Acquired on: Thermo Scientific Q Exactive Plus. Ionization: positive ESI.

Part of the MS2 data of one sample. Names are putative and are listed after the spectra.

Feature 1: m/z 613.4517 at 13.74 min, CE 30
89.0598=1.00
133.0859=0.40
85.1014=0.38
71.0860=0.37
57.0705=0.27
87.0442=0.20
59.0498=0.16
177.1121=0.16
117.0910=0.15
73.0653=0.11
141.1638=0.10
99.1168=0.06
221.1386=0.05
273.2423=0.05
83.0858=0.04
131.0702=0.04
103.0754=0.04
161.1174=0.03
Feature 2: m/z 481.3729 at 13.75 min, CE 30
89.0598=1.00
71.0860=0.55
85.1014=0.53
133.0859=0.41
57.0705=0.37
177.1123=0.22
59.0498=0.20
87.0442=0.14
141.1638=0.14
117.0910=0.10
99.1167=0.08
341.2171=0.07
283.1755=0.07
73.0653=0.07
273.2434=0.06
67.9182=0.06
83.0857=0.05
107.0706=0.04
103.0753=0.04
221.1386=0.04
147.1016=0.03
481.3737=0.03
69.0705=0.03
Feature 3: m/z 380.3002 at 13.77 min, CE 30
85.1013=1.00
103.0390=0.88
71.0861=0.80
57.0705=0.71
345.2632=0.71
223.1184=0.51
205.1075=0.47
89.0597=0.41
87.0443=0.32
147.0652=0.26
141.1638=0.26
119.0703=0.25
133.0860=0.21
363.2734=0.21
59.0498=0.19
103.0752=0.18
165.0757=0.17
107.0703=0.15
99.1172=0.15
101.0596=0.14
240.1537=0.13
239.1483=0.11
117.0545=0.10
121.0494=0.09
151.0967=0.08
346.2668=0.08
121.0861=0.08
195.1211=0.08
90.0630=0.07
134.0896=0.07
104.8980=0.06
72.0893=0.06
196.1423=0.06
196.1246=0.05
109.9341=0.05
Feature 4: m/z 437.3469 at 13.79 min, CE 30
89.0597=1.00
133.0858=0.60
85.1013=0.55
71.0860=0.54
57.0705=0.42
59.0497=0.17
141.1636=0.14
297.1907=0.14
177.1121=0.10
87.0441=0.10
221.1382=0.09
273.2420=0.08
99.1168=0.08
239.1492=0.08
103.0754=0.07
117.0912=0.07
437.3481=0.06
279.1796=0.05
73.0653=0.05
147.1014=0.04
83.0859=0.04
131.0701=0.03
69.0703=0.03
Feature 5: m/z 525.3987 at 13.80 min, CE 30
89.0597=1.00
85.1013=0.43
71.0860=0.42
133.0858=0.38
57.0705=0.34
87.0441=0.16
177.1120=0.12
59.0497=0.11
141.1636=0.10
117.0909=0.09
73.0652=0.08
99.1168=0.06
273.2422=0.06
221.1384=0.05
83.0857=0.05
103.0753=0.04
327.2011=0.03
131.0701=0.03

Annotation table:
1 (613.4517): C31H65O11+; most likely C31H64O11 as [M+H]+. No structure assigned.
Peak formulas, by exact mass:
273.2423 = C16H33O3+
221.1386 = C10H21O5+
177.1121 = C8H17O4+
141.1638 = C10H21+
117.0910 = C6H13O2+
99.1168 = C7H15+
89.0598 = C4H9O2+
87.0442 = C4H7O2+
85.1014 = C6H13+
73.0653 = C4H9O+
71.0860 = C5H11+
59.0498 = C3H7O+
57.0705 = C4H9+
Ranked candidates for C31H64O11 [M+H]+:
0.17 CCCCCCCCCCCOCCOCCOCCOCCOCCOCCOCCOCCOCCOCCO
0.06 CCCCCCCCCCOCCCOCCOCCOCCOCCOCCOCCOCCOCCOCCO (in silico)
0.03 CCCCCCCCCCOCC(C)OCCOCCOCCOCCOCCOCCOCCOCCOCCO (in silico)
0.74 none of these
2 (481.3729): C25H53O8+; most likely C25H52O8 as [M+H]+. No structure assigned. Likely class: Organooxygen compounds.
Peak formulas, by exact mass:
481.3737 = C25H53O8+ (precursor)
341.2171 = C15H33O8+ (loss of C10H20)
283.1755 = C12H27O7+ (loss of C13H26O)
273.2434 = C16H33O3+
177.1123 = C8H17O4+
141.1638 = C10H21+
117.0910 = C6H13O2+
107.0706 = C4H11O3+
99.1167 = C7H15+
89.0598 = C4H9O2+
87.0442 = C4H7O2+
85.1014 = C6H13+
83.0857 = C6H11+
73.0653 = C4H9O+
71.0860 = C5H11+
59.0498 = C3H7O+
57.0705 = C4H9+
Ranked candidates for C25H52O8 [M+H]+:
0.30 CCCCCCCCCCCOCCOCCOCCOCCOCCOCCOCCO
0.70 none of these
3 (380.3002): C19H42NO6+; most likely C19H38O6 as [M+NH4]+. No structure assigned. Likely class: Carboxylic acids and derivatives.
Peak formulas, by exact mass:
363.2734 = C19H39O6+ (loss of NH3)
345.2632 = C19H37O5+ (loss of H2O + NH3)
239.1483 = C10H23O6+ (loss of C9H19N)
223.1184 = C9H19O6+ (loss of C10H23N)
205.1075 = C9H17O5+ (loss of C10H25NO)
165.0757 = C6H13O5+
151.0967 = C6H15O4+
147.0652 = C6H11O4+
141.1638 = C10H21+
121.0861 = C5H13O3+
121.0494 = C4H9O4+
119.0703 = C5H11O3+
117.0545 = C5H9O3+
107.0703 = C4H11O3+
103.0752 = C5H11O2+
103.0390 = C4H7O3+
101.0596 = C5H9O2+
99.1172 = C7H15+
89.0597 = C4H9O2+
87.0443 = C4H7O2+
85.1013 = C6H13+
71.0861 = C5H11+
59.0498 = C3H7O+
57.0705 = C4H9+
4 (437.3469): Ion formula C23H49O7+; adduct and structure open. Likely class: Organooxygen compounds.
Peak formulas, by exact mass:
437.3481 = C23H49O7+ (precursor)
297.1907 = C13H29O7+ (loss of C10H20)
279.1796 = C13H27O6+ (loss of C10H22O)
273.2420 = C16H33O3+ (loss of C7H16O4)
239.1492 = C10H23O6+ (loss of C13H26O)
221.1382 = C10H21O5+
177.1121 = C8H17O4+
147.1014 = C7H15O3+
141.1636 = C10H21+
117.0912 = C6H13O2+
103.0754 = C5H11O2+
99.1168 = C7H15+
89.0597 = C4H9O2+
87.0441 = C4H7O2+
85.1013 = C6H13+
83.0859 = C6H11+
73.0653 = C4H9O+
71.0860 = C5H11+
59.0497 = C3H7O+
57.0705 = C4H9+
5 (525.3987): C27H57O9+; most likely C27H56O9 as [M+H]+. No structure assigned. Likely class: Organooxygen compounds.
Peak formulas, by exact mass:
273.2422 = C16H33O3+
221.1384 = C10H21O5+
177.1120 = C8H17O4+
141.1636 = C10H21+
117.0909 = C6H13O2+
99.1168 = C7H15+
89.0597 = C4H9O2+
87.0441 = C4H7O2+
85.1013 = C6H13+
83.0857 = C6H11+
73.0652 = C4H9O+
71.0860 = C5H11+
59.0497 = C3H7O+
57.0705 = C4H9+
Ranked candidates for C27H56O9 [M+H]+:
0.43 CCCCCCCCCCCOCCOCCOCCOCCOCCOCCOCCOCCO
0.57 none of these
